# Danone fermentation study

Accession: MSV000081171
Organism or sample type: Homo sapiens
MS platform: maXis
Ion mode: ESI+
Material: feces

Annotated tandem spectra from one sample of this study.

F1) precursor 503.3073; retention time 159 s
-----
87.0431 / 6;
89.0595 / 49 [C4H9O2+ from *CCOCCO];
131.0734 / 8;
133.0856 / 100 [C6H13O3+ from *CCOCCOCCO];
134.0882 / 4;
177.1125 / 50 [C8H17O4+ from *CCOCCOCCOCCO];
207.0997 / 4;
221.1424 / 24;
223.1414 / 4;
243.1214 / 4;
265.1620 / 7;
267.1560 / 5;
283.1753 / 4;
309.1870 / 7;
359.1167 / 4;
371.2149 / 5;
375.1420 / 4;
397.2392 / 4;
415.2561 / 6 [C18H39O10+ from *OCCOCCOCCOCCOCCOCCOCCOCCOCCO];
459.2828 / 7 [C20H43O11+];
485.2946 / 4;
503.3057 / 60 [C22H47O12+ (precursor)]
-----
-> [M+H]+ of C22H46O12: undecaethylene glycol, OCCOCCOCCOCCOCCOCCOCCOCCOCCOCCOCCO. (p = 0.92).
Ranked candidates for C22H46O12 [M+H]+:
  undecaethylene glycol, OCCOCCOCCOCCOCCOCCOCCOCCOCCOCCOCCO, p=92%
  not listed, p=8%

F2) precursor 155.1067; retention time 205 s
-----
79.0532 / 4;
81.0323 / 3;
83.0857 / 2 [C6H11+];
85.0286 / 11 [C4H5O2+];
93.0697 / 7 [C7H9+];
95.0488 / 4 [C6H7O+];
95.0857 / 39 [C7H11+];
99.0451 / 5 [C5H7O2+];
99.0792 / 8;
101.0599 / 5 [C5H9O2+];
109.1012 / 28 [C8H13+];
111.0798 / 1;
113.0607 / 5 [C6H9O2+];
119.0870 / 8;
127.1120 / 4 [C8H15O+];
136.9371 / 1;
137.0961 / 17 [C9H13O+];
137.1371 / 1;
143.0181 / 1;
144.0705 / 1;
150.0656 / 1;
155.1077 / 100 [C9H15O2+ (precursor)]
-----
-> Ion C9H15O2+, likely [M+H]+ of C9H14O2; structure open. (p = 0.91).
Ranked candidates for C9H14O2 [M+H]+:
  5-pent-1-enyloxolan-2-one, CCCC=CC1CCC(=O)O1, p=14%
  5-(3-methylbut-1-enyl)oxolan-2-one, CC(C)C=CC1CCC(=O)O1, p=4%
  not listed, p=82%

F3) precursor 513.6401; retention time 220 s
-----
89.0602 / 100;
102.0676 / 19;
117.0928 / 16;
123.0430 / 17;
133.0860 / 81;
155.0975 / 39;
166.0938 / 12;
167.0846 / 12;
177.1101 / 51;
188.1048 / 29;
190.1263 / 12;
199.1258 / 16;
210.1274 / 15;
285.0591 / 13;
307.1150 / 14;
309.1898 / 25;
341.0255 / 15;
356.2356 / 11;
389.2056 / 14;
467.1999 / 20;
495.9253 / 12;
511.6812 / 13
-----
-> Unassigned.

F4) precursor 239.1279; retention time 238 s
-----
105.0334 / 30 [C7H5O+];
117.0907 / 14 [C6H13O2+];
123.0442 / 2;
163.0754 / 100 [C10H11O2+];
164.0786 / 10
-----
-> Ion C13H19O4+, likely [M+H]+ of C13H18O4; structure open. (p = 1.00).
Ranked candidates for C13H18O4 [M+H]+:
  1-(2-hydroxypropoxy)propan-2-yl benzoate, CC(O)COCC(C)OC(=O)c1ccccc1, p=30%
  3-(3-hydroxypropoxy)propyl benzoate, O=C(OCCCOCCCO)c1ccccc1, p=12%
  2-(2-hydroxypropoxy)propyl benzoate, CC(O)COC(C)COC(=O)c1ccccc1, p=6%
  1-(1-hydroxypropan-2-yloxy)propan-2-yl benzoate, CC(CO)OCC(C)OC(=O)c1ccccc1, p=6%
  2-(1-hydroxypropan-2-yloxy)propyl benzoate, CC(CO)OC(C)COC(=O)c1ccccc1, p=3%
  not listed, p=43%

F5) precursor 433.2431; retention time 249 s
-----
79.0551 / 3;
83.0862 / 2;
105.0337 / 3;
125.0966 / 14 [C8H13O+];
126.0949 / 3;
171.1017 / 11 [C9H15O3+];
175.1119 / 3;
189.1128 / 23 [C9H17O4+];
227.1277 / 61 [C12H19O4+];
228.0113 / 3;
228.1308 / 7;
245.1386 / 100 [C12H21O5+];
246.1416 / 11;
397.1870 / 4;
397.2247 / 17 [C21H33O7+];
398.2325 / 3;
399.2414 / 3;
415.2352 / 46 [C21H35O8+];
416.2375 / 12;
417.2296 / 4;
431.1992 / 3;
431.2752 / 4
-----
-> Best ion formula, uncertain: C21H37O9+.

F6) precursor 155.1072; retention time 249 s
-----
81.0328 / 2;
81.0697 / 4;
93.0686 / 3;
95.0498 / 5 [C6H7O+];
95.0854 / 6 [C7H11+];
109.1012 / 100 [C8H13+];
110.1037 / 6;
119.0855 / 3;
137.0964 / 33 [C9H13O+];
155.1075 / 31 [C9H15O2+ (precursor)]
-----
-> Ion C9H15O2+, likely [M+H]+ of C9H14O2; structure open. (p = 0.98).
Ranked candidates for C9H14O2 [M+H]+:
  2-nonen-4-olide, CCCCCC1C=CC(=O)O1, p=43%
  2-butan-2-yl-2,3-dihydropyran-6-one, CCC(C)C1CC=CC(=O)O1, p=5%
  2-butyl-3-methyl-2H-furan-5-one, CCCCC1OC(=O)C=C1C, p=3%
  not listed, p=49%

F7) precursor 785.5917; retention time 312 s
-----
127.0900 / 6;
161.1359 / 9;
177.1101 / 5;
181.1190 / 5;
189.1643 / 7 [C14H21+];
201.1625 / 9;
211.1475 / 9 [C16H19+];
215.1781 / 5;
217.1881 / 7;
243.1260 / 4;
247.1695 / 4 [C16H23O2+];
301.1807 / 4 [C19H25O3+];
357.2778 / 100 [C24H37O2+];
358.2810 / 19;
375.2920 / 14 [C24H39O3+];
393.2035 / 5;
399.9750 / 4;
559.6927 / 5;
565.1432 / 4;
575.2855 / 4;
726.3170 / 6;
785.6030 / 5
-----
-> Ion formula C48H81O8+; adduct and structure open. (p = 0.99)

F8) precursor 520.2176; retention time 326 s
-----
99.0415 / 3;
105.0343 / 11 [C7H5O+];
149.0178 / 2;
149.0602 / 100 [C9H9O2+];
150.0628 / 15;
151.0681 / 2;
193.0872 / 9 [C11H13O3+];
194.0906 / 3;
293.1019 / 29 [C15H17O6+];
294.1092 / 2;
337.1292 / 9 [C17H21O7+];
356.1136 / 2;
503.1885 / 4;
520.2252 / 4
-----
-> Ion C26H34NO10+, likely [M+NH4]+ of C26H30O10; structure open. (p = 0.94).
Ranked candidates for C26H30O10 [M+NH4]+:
  O=C(CCC(=O)OCCOCCOC(=O)c1ccccc1)OCCOCCOC(=O)c1ccccc1 (in silico), p=23%
  not listed, p=77%

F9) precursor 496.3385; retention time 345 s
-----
86.0962 / 6 [C5H12N+];
104.1065 / 34 [C5H14NO+];
105.1108 / 5;
125.0001 / 9 [C2H6O4P+];
157.1024 / 3;
181.0337 / 5;
184.0742 / 76 [C5H15NO4P+];
185.0789 / 6;
195.1288 / 3;
285.0662 / 4;
313.2786 / 5;
313.6638 / 4;
334.0978 / 3;
357.1719 / 4;
438.0075 / 4;
450.6737 / 4;
459.4034 / 3;
476.3337 / 4;
478.3304 / 7 [C24H49NO6P+];
493.2836 / 5;
493.3354 / 5;
496.3425 / 100 [C24H51NO7P+ (precursor)]
-----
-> LPC 16:0, C24H50NO7P, [M+H]+; lysophosphatidylcholine by its class-specific fragments.

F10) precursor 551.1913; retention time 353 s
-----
105.0332 / 7 [C7H5O+];
149.0598 / 100 [C9H9O2+];
150.0632 / 10;
193.0863 / 23 [C11H13O3+];
194.0905 / 2;
341.1012 / 8 [C19H17O6+]
-----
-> Ion C30H31O10+, likely [M+H]+ of C30H30O10; structure open. (p = 0.98).
Ranked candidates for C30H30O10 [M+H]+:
  O=C(OCCOCCOC(=O)c1ccccc1C(=O)OCCOCCOC(=O)c1ccccc1)c1ccccc1 (in silico), p=22%
  not listed, p=78%

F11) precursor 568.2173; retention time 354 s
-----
105.0329 / 6 [C7H5O+];
133.0868 / 6 [C6H13O3+];
149.0600 / 100 [C9H9O2+];
150.0658 / 10;
155.0941 / 4;
163.0746 / 5 [C10H11O2+];
164.0785 / 4;
193.0853 / 17 [C11H13O3+];
199.1788 / 9;
226.1253 / 4;
227.1758 / 13;
251.1304 / 6;
292.8451 / 4;
297.1565 / 4;
327.1023 / 4 [C22H15O3+];
341.1017 / 29 [C19H17O6+];
342.1086 / 8;
453.3434 / 17;
565.3037 / 6;
566.3375 / 5;
566.4024 / 4;
568.2197 / 4 [C30H34NO10+ (precursor)]
-----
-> Ion C30H34NO10+, likely [M+NH4]+ of C30H30O10; structure open. (p = 0.93).
Ranked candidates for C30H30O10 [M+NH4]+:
  O=C(OCCOCCOC(=O)c1ccccc1C(=O)OCCOCCOC(=O)c1ccccc1)c1ccccc1 (in silico), p=15%
  O=C(OCCOCCOC(=O)c1ccc(C(=O)OCCOCCOC(=O)c2ccccc2)cc1)c1ccccc1 (in silico), p=6%
  not listed, p=79%

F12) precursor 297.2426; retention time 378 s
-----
81.0695 / 10 [C6H9+];
83.0856 / 14 [C6H11+];
93.0705 / 8 [C7H9+];
95.0852 / 11 [C7H11+];
107.0858 / 13 [C8H11+];
109.1005 / 6 [C8H13+];
123.1173 / 7 [C9H15+];
135.1187 / 17;
149.0956 / 5 [C10H13O+];
149.1308 / 6;
151.1484 / 6 [C11H19+];
153.1278 / 46 [C10H17O+];
154.1317 / 7;
181.1191 / 6;
181.1593 / 4 [C12H21O+];
183.1390 / 15 [C11H19O2+];
233.2230 / 11;
251.2411 / 22;
261.2234 / 18;
279.2322 / 100 [C18H31O2+];
280.2374 / 24;
297.2433 / 6 [C18H33O3+ (precursor)]
-----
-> Ion formula C18H33O3+; adduct and structure open. (p = 1.00)
